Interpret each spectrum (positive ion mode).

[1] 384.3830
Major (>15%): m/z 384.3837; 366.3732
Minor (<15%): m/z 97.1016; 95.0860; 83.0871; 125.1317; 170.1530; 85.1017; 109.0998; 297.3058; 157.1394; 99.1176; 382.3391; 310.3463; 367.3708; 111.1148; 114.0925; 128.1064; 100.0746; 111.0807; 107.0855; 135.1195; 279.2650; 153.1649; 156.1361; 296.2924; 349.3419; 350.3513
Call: Composition C24H50NO2+; not identified further. Estimated probability 0.98. Elutes at 8.2 min.
Peak assignments: 384.3837: C24H50NO2+ precursor; 366.3732: C24H48NO+ loss of H2O; 310.3463: C21H44N+ loss of C3H6O2; 170.1530: C10H20NO+; 128.1064: C7H14NO+; 125.1317: C9H17+; 111.0807: C7H11O+; 107.0855: C8H11+; 100.0746: C5H10NO+; 99.1176: C7H15+; 97.1016: C7H13+; 95.0860: C7H11+; 85.1017: C6H13+

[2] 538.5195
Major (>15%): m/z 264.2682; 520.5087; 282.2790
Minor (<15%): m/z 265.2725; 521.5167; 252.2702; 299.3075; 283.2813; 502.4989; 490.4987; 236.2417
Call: ceramide; Cer 18:1;O2/16:0; C34H67NO3; [M+H]+. Double-bond positions are not determined. Elutes at 8.8 min.
Peak assignments: 520.5087: C34H66NO2+ loss of H2O; 502.4989: C34H64NO+ loss of 2 H2O; 282.2790: C18H36NO+; 264.2682: C18H34N+

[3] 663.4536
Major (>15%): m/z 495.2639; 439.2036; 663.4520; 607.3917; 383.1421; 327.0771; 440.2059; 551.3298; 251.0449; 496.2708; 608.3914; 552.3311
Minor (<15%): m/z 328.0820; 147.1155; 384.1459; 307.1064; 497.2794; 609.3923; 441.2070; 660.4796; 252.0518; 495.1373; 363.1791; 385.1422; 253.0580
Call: [M+H]+ of Tris(2,4-di-tert-butylphenyl)phosphate (C42H63O4P); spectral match. CC(C)(C)c1ccc(OP(=O)(Oc2ccc(C(C)(C)C)cc2C(C)(C)C)Oc2ccc(C(C)(C)C)cc2C(C)(C)C)c(C(C)(C)C)c1 No standard was run, so an isomer is possible. Elutes at 9.2 min.
Peak assignments: 663.4520: C42H64O4P+ precursor; 607.3917: C38H56O4P+ loss of C4H8; 551.3298: C34H48O4P+ loss of C8H16; 496.2708: C30H41O4P+•; 495.2639: C30H40O4P+ loss of C12H24; 439.2036: C26H32O4P+; 383.1421: C22H24O4P+; 327.0771: C18H16O4P+

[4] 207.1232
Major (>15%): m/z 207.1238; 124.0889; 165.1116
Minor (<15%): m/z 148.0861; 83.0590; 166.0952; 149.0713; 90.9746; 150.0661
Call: Composition C10H15N4O+; not identified further. Estimated probability 0.92. Elutes at 10.0 min.
Peak assignments: 207.1238: C10H15N4O+ precursor; 150.0661: C7H8N3O+ loss of C3H7N; 149.0713: C8H9N2O+ loss of C2H6N2; 148.0861: C8H10N3+ loss of C2H5NO

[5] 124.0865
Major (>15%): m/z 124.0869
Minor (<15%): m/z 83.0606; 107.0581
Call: Composition C6H10N3+; not identified further. Estimated probability 1.00. Elutes at 12.2 min.
Peak assignments: 124.0869: C6H10N3+ precursor; 83.0606: C4H7N2+ loss of C2H3N

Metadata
Organism or sample type: Homo sapiens
MS platform: maXis
Preparation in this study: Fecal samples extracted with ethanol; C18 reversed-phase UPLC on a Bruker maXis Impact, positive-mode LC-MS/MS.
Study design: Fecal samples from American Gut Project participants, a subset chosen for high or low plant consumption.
Extract: ethanol
Material: feces
Method: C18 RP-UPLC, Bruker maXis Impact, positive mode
Dataset: AGP high/low plant consumption subset
